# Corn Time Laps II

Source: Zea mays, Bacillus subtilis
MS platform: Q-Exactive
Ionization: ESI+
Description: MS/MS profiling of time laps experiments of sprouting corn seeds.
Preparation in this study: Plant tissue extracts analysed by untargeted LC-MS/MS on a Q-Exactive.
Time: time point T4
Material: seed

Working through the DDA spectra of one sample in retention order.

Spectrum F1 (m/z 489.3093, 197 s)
	86.0965(100%) = C5H12N+
	116.0706(49%) = C5H10NO2+
	120.0807(61%) = C8H10N+
	132.1029(1%)
	162.0554(1%)
	183.1497(4%)
	211.1448(4%) = C11H19N2O2+
	217.1345(4%) = C13H17N2O+
	229.1546(36%) = C11H21N2O3+
	233.1648(98%) = C14H21N2O+
	242.1395(1%)
	245.1284(3%)
	261.1595(87%) = C15H21N2O2+
	263.1394(3%)
	279.1707(3%)
	293.2114(1%)
	329.2219(1%)
	374.2437(9%) = C21H32N3O3+ (C5H9NO2 lost)
	376.2254(1%)
Likely formula C26H40N4O5 ([M+H]+, ion C26H41N4O5+). Class: Polypeptides.
Possible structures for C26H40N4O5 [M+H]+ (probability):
- CCC(C)C(N)C(=O)NC(Cc1ccccc1)C(=O)NC(C(=O)N1CCCC1C(=O)O)C(C)CC (in silico), p=9%
- CCC(C)C(N)C(=O)NC(Cc1ccccc1)C(=O)NC(CC(C)C)C(=O)N1CCCC1C(=O)O (in silico), p=3%
- CCC(C)C(NC(=O)C(Cc1ccccc1)NC(=O)C(N)CC(C)C)C(=O)N1CCCC1C(=O)O (in silico), p=3%
- none of these, p=85%

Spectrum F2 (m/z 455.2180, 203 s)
	86.0965(2%)
	117.0334(2%)
	145.0285(24%) = C9H5O2+
	177.0547(100%) = C10H9O3+
	262.1437(1%)
	279.1700(37%) = C15H23N2O3+ (C10H8O3 lost)
	305.1509(1%)
	455.2122(3%)
Likely formula C25H30N2O6 ([M+H]+, ion C25H31N2O6+). Class: Cinnamic acids and derivatives.
Possible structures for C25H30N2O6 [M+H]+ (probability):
- COc1cc(C=CC(=O)NCCCCCNC(=O)C=Cc2ccc(O)c(OC)c2)ccc1O (in silico), p=21%
- none of these, p=79%

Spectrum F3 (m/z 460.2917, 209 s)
	84.0446(49%) = C4H6NO+
	86.0966(4%) = C5H12N+
	93.0696(3%)
	102.0552(9%) = C4H8NO2+
	107.0853(2%)
	130.0500(100%) = C5H8NO3+
	148.0604(32%) = C5H10NO4+
	171.8786(2%)
	195.1388(3%)
	212.9373(3%)
	244.1907(3%)
	270.1687(5%) = C14H24NO4+ (C9H18O4 lost)
	277.2158(18%) = C18H29O2+ (C5H13NO6 lost)
	295.2257(3%)
	356.9331(2%)
Likely formula C23H41NO8 ([M+H]+, ion C23H42NO8+).

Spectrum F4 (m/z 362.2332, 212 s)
	79.0544(7%) = C6H7+
	81.0337(4%)
	81.0699(2%)
	86.0965(23%) = C5H12N+
	91.0543(8%) = C7H7+
	93.0700(5%) = C7H9+
	105.0334(8%) = C7H5O+
	105.0699(16%) = C8H9+
	107.0491(30%) = C7H7O+
	107.0855(56%) = C8H11+
	109.0648(2%)
	119.0491(7%) = C8H7O+
	119.0856(9%) = C9H11+
	129.0699(8%) = C10H9+
	131.0855(3%)
	132.1021(5%) = C6H14NO2+
	133.0650(3%)
	143.0855(50%) = C11H11+
	145.1012(6%) = C11H13+
	157.1012(19%) = C12H13+
	159.1164(3%)
	161.1326(5%) = C12H17+
	171.0805(3%)
	171.1165(4%) = C13H15+ (C8H17NO4 lost)
	175.1472(4%)
	185.0980(4%)
	185.1325(74%) = C14H17+ (C7H15NO4 lost)
	189.1274(8%) = C13H17O+ (C8H15NO3 lost)
	195.1175(4%)
	203.1431(23%) = C14H19O+ (C7H13NO3 lost)
	213.1274(100%) = C15H17O+ (C6H15NO3 lost)
	231.1377(5%) = C15H19O2+ (C6H13NO2 lost)
	238.1437(12%) = C13H20NO3+ (C8H12O lost)
	298.2163(6%) = C20H28NO+ (CH2O2 + H2O lost)
	316.2266(4%) = C20H30NO2+ (CH2O2 lost)
	344.2222(13%) = C21H30NO3+ (H2O lost)
Ion formula C21H32NO4+; adduct and structure open.

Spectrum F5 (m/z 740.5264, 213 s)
	79.0546(5%) = C6H7+
	81.0701(29%) = C6H9+
	83.0856(4%)
	86.0966(17%) = C5H12N+
	91.0541(4%)
	93.0700(12%) = C7H9+
	95.0858(24%) = C7H11+
	105.0694(4%) = C8H9+
	106.9920(3%)
	109.1012(15%) = C8H13+
	121.1012(5%) = C9H13+
	123.1166(5%) = C9H15+
	135.1168(5%) = C10H15+
	140.9292(3%)
	177.0546(4%)
	185.1648(4%)
	213.1594(4%)
	227.1759(7%)
	263.2349(4%)
	536.1793(3%)
	599.5031(100%) = C39H67O4+ (C2H8NO4P lost)
Likely formula C41H74NO8P ([M+H]+, ion C41H75NO8P+). Class: Glycerophospholipids.

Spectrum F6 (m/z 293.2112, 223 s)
	79.0544(6%) = C6H7+
	81.0702(11%) = C6H9+
	93.0700(11%) = C7H9+
	95.0491(12%) = C6H7O+ (C12H22O2 lost)
	95.0855(10%) = C7H11+ (C11H18O3 lost)
	105.0702(10%) = C8H9+ (C10H20O3 lost)
	119.0859(13%) = C9H11+ (C9H18O3 lost)
	121.1013(8%) = C9H13+ (C9H16O3 lost)
	131.0863(8%) = C10H11+ (C8H18O3 lost)
	135.1168(10%) = C10H15+ (C8H14O3 lost)
	151.1119(100%) = C10H15O+ (C8H14O2 lost)
	177.1275(25%) = C12H17O+ (C6H12O2 lost)
	192.1631(6%)
	223.1326(9%) = C13H19O3+ (C5H10 lost)
	275.1992(47%) = C18H27O2+ (H2O lost)
	293.2105(59%) = precursor
Ion formula C18H29O3+; adduct and structure open.

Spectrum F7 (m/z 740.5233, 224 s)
	79.0543(5%) = C6H7+
	81.0701(27%) = C6H9+
	86.0966(16%)
	91.0545(4%)
	95.0856(25%) = C7H11+
	97.1008(4%) = C7H13+
	109.1009(4%) = C8H13+
	121.1019(4%)
	123.1171(7%) = C9H15+
	133.1016(4%) = C10H13+
	147.1166(4%)
	306.2795(4%)
	320.8063(4%)
	599.5030(100%) = C39H67O4+ (C2H8NO4P lost)
	708.0335(4%)
Lipid: PE 36:4 (C41H74NO8P, [M+H]+).

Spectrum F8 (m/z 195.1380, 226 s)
	79.0544(35%) = C6H7+ (C6H12O2 lost)
	81.0337(9%) = C5H5O+ (C7H14O lost)
	81.0701(100%) = C6H9+ (C6H10O2 lost)
	83.0492(10%) = C5H7O+ (C7H12O lost)
	83.0857(15%) = C6H11+ (C6H8O2 lost)
	85.0651(6%) = C5H9O+ (C7H10O lost)
	91.0543(34%) = C7H7+ (C5H12O2 lost)
	93.0700(67%) = C7H9+ (C5H10O2 lost)
	95.0492(8%) = C6H7O+ (C6H12O lost)
	95.0856(33%) = C7H11+ (C5H8O2 lost)
	97.0649(14%) = C6H9O+ (C6H10O lost)
	99.0806(3%)
	105.0699(13%) = C8H9+ (C4H10O2 lost)
	107.0493(3%)
	107.0856(33%) = C8H11+ (C4H8O2 lost)
	109.1014(4%) = C8H13+ (C4H6O2 lost)
	111.0806(7%) = C7H11O+ (C5H8O lost)
	117.0699(19%) = C9H9+ (C3H10O2 lost)
	119.0857(4%)
	121.0651(7%) = C8H9O+ (C4H10O lost)
	121.1012(14%) = C9H13+ (C3H6O2 lost)
	123.1167(5%) = C9H15+ (C3H4O2 lost)
	131.0856(19%) = C10H11+ (C2H8O2 lost)
	133.1013(47%) = C10H13+ (C2H6O2 lost)
	135.0443(3%)
	135.0806(6%) = C9H11O+ (C3H8O lost)
	135.1169(50%) = C10H15+ (C2H4O2 lost)
	136.0476(9%)
	145.0284(2%)
	149.0964(2%)
	149.1327(40%) = C11H17+ (CH2O2 lost)
	151.1118(7%) = C10H15O+ (C2H4O lost)
	159.1170(34%) = C12H15+ (2 H2O lost)
	177.0549(4%)
	177.1275(19%) = C12H17O+ (H2O lost)
	195.1382(40%) = precursor
Ion formula C12H19O2+; adduct and structure open.

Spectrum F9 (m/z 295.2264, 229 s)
	79.0545(20%) = C6H7+
	81.0701(35%) = C6H9+
	83.0857(16%) = C6H11+
	91.0543(13%) = C7H7+
	93.0700(31%) = C7H9+
	95.0493(9%) = C6H7O+
	95.0856(32%) = C7H11+
	97.0650(8%) = C6H9O+ (C12H22O2 lost)
	97.1013(25%) = C7H13+ (C11H18O3 lost)
	99.0805(25%) = C6H11O+ (C12H20O2 lost)
	105.0701(17%) = C8H9+ (C10H22O3 lost)
	107.0856(29%) = C8H11+ (C10H20O3 lost)
	109.1013(27%) = C8H13+ (C10H18O3 lost)
	111.0806(10%) = C7H11O+ (C11H20O2 lost)
	119.0857(17%) = C9H11+ (C9H20O3 lost)
	121.1013(22%) = C9H13+ (C9H18O3 lost)
	123.0806(8%) = C8H11O+ (C10H20O2 lost)
	123.1171(9%) = C9H15+ (C9H16O3 lost)
	125.0962(27%) = C8H13O+ (C10H18O2 lost)
	133.1012(16%) = C10H13+ (C8H18O3 lost)
	135.1169(23%) = C10H15+ (C8H16O3 lost)
	137.0963(15%) = C9H13O+ (C9H18O2 lost)
	139.1115(7%) = C9H15O+ (C9H16O2 lost)
	147.1169(18%) = C11H15+ (C7H16O3 lost)
	149.1327(16%) = C11H17+ (C7H14O3 lost)
	151.1120(30%) = C10H15O+ (C8H16O2 lost)
	161.1326(19%) = C12H17+ (C6H14O3 lost)
	163.1119(12%) = C11H15O+ (C7H16O2 lost)
	165.1279(11%) = C11H17O+ (C7H14O2 lost)
	179.1429(11%) = C12H19O+ (C6H12O2 lost)
	189.1123(18%)
	241.1953(8%) = C18H25+ (3 H2O lost)
	249.2213(10%) = C17H29O+ (CH2O2 lost)
	259.2056(19%) = C18H27O+ (2 H2O lost)
	277.2160(100%) = C18H29O2+ (H2O lost)
	295.2262(42%) = precursor
Ion formula C18H31O3+; adduct and structure open. May be an in-source fragment.

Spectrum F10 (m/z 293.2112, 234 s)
	79.0543(9%) = C6H7+
	81.0700(28%) = C6H9+
	83.0858(8%) = C6H11+
	85.0645(5%) = C5H9O+
	91.0545(11%) = C7H7+
	93.0701(22%) = C7H9+
	95.0492(30%) = C6H7O+ (C12H22O2 lost)
	95.0855(28%) = C7H11+ (C11H18O3 lost)
	97.1018(7%) = C7H13+ (C11H16O3 lost)
	99.0804(8%) = C6H11O+ (C12H18O2 lost)
	105.0698(6%) = C8H9+ (C10H20O3 lost)
	107.0856(14%) = C8H11+ (C10H18O3 lost)
	109.0647(9%) = C7H9O+ (C11H20O2 lost)
	109.1014(7%) = C8H13+ (C10H16O3 lost)
	117.9704(5%)
	119.0854(11%) = C9H11+ (C9H18O3 lost)
	121.1014(18%) = C9H13+ (C9H16O3 lost)
	123.0801(7%) = C8H11O+ (C10H18O2 lost)
	125.0963(10%) = C8H13O+ (C10H16O2 lost)
	131.0855(11%) = C10H11+ (C8H18O3 lost)
	133.1014(14%) = C10H13+ (C8H16O3 lost)
	135.1169(7%) = C10H15+ (C8H14O3 lost)
	145.1022(7%)
	147.1172(9%) = C11H15+ (C7H14O3 lost)
	149.0967(9%) = C10H13O+ (C8H16O2 lost)
	151.1118(100%) = C10H15O+ (C8H14O2 lost)
	153.1275(6%) = C10H17O+ (C8H12O2 lost)
	159.1165(10%) = C12H15+ (C6H14O3 lost)
	163.1116(7%) = C11H15O+ (C7H14O2 lost)
	177.1278(11%) = C12H17O+ (C6H12O2 lost)
	223.1330(7%) = C13H19O3+ (C5H10 lost)
	247.2059(7%) = C17H27O+ (CH2O2 lost)
	257.1894(9%) = C18H25O+ (2 H2O lost)
	257.9529(6%)
	275.2007(58%) = C18H27O2+ (H2O lost)
	293.2112(51%) = precursor
Ion formula C18H29O3+; adduct and structure open.

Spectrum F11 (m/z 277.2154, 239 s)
	79.0545(19%) = C6H7+ (C12H22O2 lost)
	81.0701(20%) = C6H9+ (C12H20O2 lost)
	83.0492(3%) = C5H7O+ (C13H22O lost)
	83.0857(15%) = C6H11+ (C12H18O2 lost)
	87.0442(27%) = C4H7O2+ (C14H22 lost)
	91.0543(13%) = C7H7+ (C11H22O2 lost)
	93.0699(39%) = C7H9+ (C11H20O2 lost)
	95.0856(26%) = C7H11+ (C11H18O2 lost)
	105.0700(13%) = C8H9+ (C10H20O2 lost)
	107.0855(18%) = C8H11+ (C10H18O2 lost)
	109.1014(12%) = C8H13+ (C10H16O2 lost)
	111.0804(59%) = C7H11O+ (C11H18O lost)
	113.0961(4%) = C7H13O+ (C11H16O lost)
	119.0857(12%) = C9H11+ (C9H18O2 lost)
	121.1013(20%) = C9H13+ (C9H16O2 lost)
	123.1170(4%) = C9H15+ (C9H14O2 lost)
	133.1010(22%) = C10H13+ (C8H16O2 lost)
	135.1171(25%) = C10H15+ (C8H14O2 lost)
	137.0964(4%) = C9H13O+ (C9H16O lost)
	139.1116(4%) = C9H15O+ (C9H14O lost)
	147.1165(11%) = C11H15+ (C7H14O2 lost)
	149.1325(18%) = C11H17+ (C7H12O2 lost)
	151.1119(7%) = C10H15O+ (C8H14O lost)
	157.1009(4%)
	161.1326(15%) = C12H17+ (C6H12O2 lost)
	163.1123(5%) = C11H15O+ (C7H14O lost)
	163.1487(6%) = C12H19+ (C6H10O2 lost)
	172.0967(43%)
	175.1123(3%) = C12H15O+ (C6H14O lost)
	175.1469(5%)
	179.1429(4%) = C12H19O+ (C6H10O lost)
	207.1380(4%) = C13H19O2+ (C5H10 lost)
	221.1541(4%) = C14H21O2+ (C4H8 lost)
	231.2111(3%) = C17H27+ (CH2O2 lost)
	259.2054(19%) = C18H27O+ (H2O lost)
	277.2158(100%) = precursor
Ion formula C18H29O2+; adduct and structure open. May be an in-source fragment.

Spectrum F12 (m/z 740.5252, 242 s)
	79.0546(5%) = C6H7+
	81.0701(28%) = C6H9+
	83.0856(3%)
	86.0965(4%)
	91.0545(3%)
	93.0698(13%) = C7H9+
	95.0854(19%) = C7H11+
	107.0859(5%) = C8H11+
	109.1011(10%) = C8H13+
	116.8890(3%)
	121.1008(3%)
	123.1171(5%) = C9H15+
	128.1112(3%)
	133.1018(5%) = C10H13+
	151.9958(2%)
	193.1948(2%)
	218.9340(3%)
	263.2384(4%) = C18H31O+
	306.2765(3%)
	310.8641(3%)
	415.9114(3%)
	430.8133(3%)
	558.5103(3%)
	599.5033(100%) = C39H67O4+ (C2H8NO4P lost)
	734.1658(3%)
phosphatidylethanolamine; PE 36:4; C41H74NO8P; [M+H]+.

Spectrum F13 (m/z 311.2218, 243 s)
	81.0700(20%) = C6H9+
	82.8707(4%)
	83.0493(21%) = C5H7O+
	83.0858(11%) = C6H11+
	85.0648(5%) = C5H9O+
	91.0544(10%) = C7H7+
	93.0698(9%) = C7H9+
	94.8641(4%)
	95.0492(9%) = C6H7O+
	95.0857(20%) = C7H11+
	97.1012(21%) = C7H13+
	99.0805(19%) = C6H11O+
	107.0853(15%) = C8H11+
	109.1014(24%) = C8H13+
	119.0854(7%) = C9H11+ (C9H20O4 lost)
	121.1013(6%) = C9H13+ (C9H18O4 lost)
	125.0963(18%) = C8H13O+ (C10H18O3 lost)
	131.0858(6%) = C10H11+ (C8H20O4 lost)
	133.1020(5%) = C10H13+ (C8H18O4 lost)
	135.0807(5%) = C9H11O+ (C9H20O3 lost)
	137.0962(5%) = C9H13O+ (C9H18O3 lost)
	139.1117(28%) = C9H15O+ (C9H16O3 lost)
	147.1167(7%) = C11H15+ (C7H16O4 lost)
	151.1121(26%) = C10H15O+ (C8H16O3 lost)
	155.1068(8%) = C9H15O2+ (C9H16O2 lost)
	159.1177(8%) = C12H15+ (C6H16O4 lost)
	162.2035(5%)
	163.1121(18%) = C11H15O+ (C7H16O3 lost)
	177.1278(11%) = C12H17O+ (C6H14O3 lost)
	189.1127(8%) = C9H17O4+ (C9H14 lost)
	223.1338(5%) = C13H19O3+ (C5H12O lost)
	236.1349(5%)
	247.2052(7%) = C17H27O+ (CH2O2 + H2O lost)
	275.2020(31%) = C18H27O2+ (2 H2O lost)
	293.2108(100%) = C18H29O3+ (H2O lost)
	311.2225(8%) = precursor
Ion formula C18H31O4+; adduct and structure open.

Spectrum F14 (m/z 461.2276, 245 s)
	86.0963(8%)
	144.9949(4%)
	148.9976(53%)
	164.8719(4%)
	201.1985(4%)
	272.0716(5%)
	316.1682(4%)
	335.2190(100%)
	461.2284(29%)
No confident match or formula.

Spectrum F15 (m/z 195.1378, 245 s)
	79.0544(42%) = C6H7+ (C6H12O2 lost)
	81.0337(33%) = C5H5O+ (C7H14O lost)
	81.0701(100%) = C6H9+ (C6H10O2 lost)
	83.0493(18%) = C5H7O+ (C7H12O lost)
	83.0856(14%) = C6H11+ (C6H8O2 lost)
	85.0648(4%) = C5H9O+ (C7H10O lost)
	91.0543(30%) = C7H7+ (C5H12O2 lost)
	93.0699(71%) = C7H9+ (C5H10O2 lost)
	95.0492(9%) = C6H7O+ (C6H12O lost)
	95.0856(35%) = C7H11+ (C5H8O2 lost)
	97.0649(17%) = C6H9O+ (C6H10O lost)
	97.1012(3%)
	99.0805(3%)
	105.0699(11%) = C8H9+ (C4H10O2 lost)
	107.0490(4%) = C7H7O+ (C5H12O lost)
	107.0855(38%) = C8H11+ (C4H8O2 lost)
	109.0649(4%)
	109.1012(6%) = C8H13+ (C4H6O2 lost)
	111.0805(8%) = C7H11O+ (C5H8O lost)
	117.0699(19%) = C9H9+ (C3H10O2 lost)
	119.0853(4%) = C9H11+ (C3H8O2 lost)
	121.0648(18%) = C8H9O+ (C4H10O lost)
	121.1012(17%) = C9H13+ (C3H6O2 lost)
	123.1168(3%)
	131.0855(20%) = C10H11+ (C2H8O2 lost)
	133.1012(36%) = C10H13+ (C2H6O2 lost)
	135.0440(3%)
	135.0806(7%) = C9H11O+ (C3H8O lost)
	135.1168(38%) = C10H15+ (C2H4O2 lost)
	136.0476(8%)
	149.0961(2%)
	149.1326(40%) = C11H17+ (CH2O2 lost)
	151.1116(4%) = C10H15O+ (C2H4O lost)
	159.1170(32%) = C12H15+ (2 H2O lost)
	177.1275(18%) = C12H17O+ (H2O lost)
	195.1384(40%) = precursor
Ion formula C12H19O2+; adduct and structure open.

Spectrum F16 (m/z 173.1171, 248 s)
	81.0701(9%) = C6H9+ (C3H8O3 lost)
	83.0856(7%) = C6H11+ (C3H6O3 lost)
	85.0650(3%)
	87.0443(5%) = C4H7O2+ (C5H10O lost)
	88.0472(6%)
	91.0541(3%)
	93.0700(3%)
	95.0854(5%) = C7H11+ (C2H6O3 lost)
	99.0038(1%)
	100.1121(1%)
	107.0858(1%)
	109.1012(100%) = C8H13+ (CH2O2 + H2O lost)
	111.0804(3%)
	119.0858(4%) = C9H11+ (3 H2O lost)
	122.0192(8%)
	128.1433(1%)
	132.0035(2%)
	137.0961(3%)
	149.9404(1%)
	150.0144(12%)
	155.1075(5%) = C9H15O2+ (H2O lost)
	173.1174(10%) = precursor
Ion formula C9H17O3+; adduct and structure open.

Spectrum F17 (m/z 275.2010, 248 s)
	79.0543(4%) = C6H7+ (C12H20O2 lost)
	81.0699(10%) = C6H9+ (C12H18O2 lost)
	87.0443(2%) = C4H7O2+ (C14H20 lost)
	91.0543(20%) = C7H7+ (C11H20O2 lost)
	93.0698(7%) = C7H9+ (C11H18O2 lost)
	95.0854(4%) = C7H11+ (C11H16O2 lost)
	105.0700(37%) = C8H9+ (C10H18O2 lost)
	107.0854(7%) = C8H11+ (C10H16O2 lost)
	109.1008(3%) = C8H13+ (C10H14O2 lost)
	113.0599(3%) = C6H9O2+ (C12H18 lost)
	117.0697(2%) = C9H9+ (C9H18O2 lost)
	119.0855(27%) = C9H11+ (C9H16O2 lost)
	123.1161(2%) = C9H15+ (C9H12O2 lost)
	131.0856(9%) = C10H11+ (C8H16O2 lost)
	133.1012(36%) = C10H13+ (C8H14O2 lost)
	145.1011(17%) = C11H13+ (C7H14O2 lost)
	147.1170(25%) = C11H15+ (C7H12O2 lost)
	159.1168(11%) = C12H15+ (C6H12O2 lost)
	161.1324(8%) = C12H17+ (C6H10O2 lost)
	171.1172(3%) = C13H15+ (C5H12O2 lost)
	173.1323(3%) = C13H17+ (C5H10O2 lost)
	201.1294(2%)
	239.1796(7%) = C18H23+ (2 H2O lost)
	251.8529(2%)
	257.1899(9%) = C18H25O+ (H2O lost)
	275.2001(100%) = precursor
Ion formula C18H27O2+; adduct and structure open. Class: Fatty Acyls.

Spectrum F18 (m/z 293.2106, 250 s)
	79.0546(10%) = C6H7+
	80.0051(5%)
	81.0701(8%) = C6H9+
	84.0809(6%)
	91.0538(6%) = C7H7+
	93.0702(7%) = C7H9+
	95.0492(26%) = C6H7O+ (C12H22O2 lost)
	95.0854(19%) = C7H11+ (C11H18O3 lost)
	97.1013(6%) = C7H13+ (C11H16O3 lost)
	99.0805(6%) = C6H11O+ (C12H18O2 lost)
	105.0699(8%) = C8H9+ (C10H20O3 lost)
	107.0854(44%) = C8H11+ (C10H18O3 lost)
	109.1008(7%) = C8H13+ (C10H16O3 lost)
	119.0858(6%) = C9H11+ (C9H18O3 lost)
	121.1008(6%) = C9H13+ (C9H16O3 lost)
	125.0962(11%) = C8H13O+ (C10H16O2 lost)
	133.1010(20%) = C10H13+ (C8H16O3 lost)
	137.0972(5%)
	147.1175(8%) = C11H15+ (C7H14O3 lost)
	149.0962(10%) = C10H13O+ (C8H16O2 lost)
	151.1118(100%) = C10H15O+ (C8H14O2 lost)
	159.1162(9%) = C12H15+ (C6H14O3 lost)
	163.1117(9%) = C11H15O+ (C7H14O2 lost)
	165.1264(6%) = C11H17O+ (C7H12O2 lost)
	177.1280(9%) = C12H17O+ (C6H12O2 lost)
	247.2052(6%) = C17H27O+ (CH2O2 lost)
	275.1999(59%) = C18H27O2+ (H2O lost)
	293.2107(60%) = precursor
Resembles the [M+H-H2O]+ spectrum of FA 18:3;O (m/z 277.2162); the precursor differs by +O. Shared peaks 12, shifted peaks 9. Ion formula C18H29O3+. Treat the relationship as a lead only.
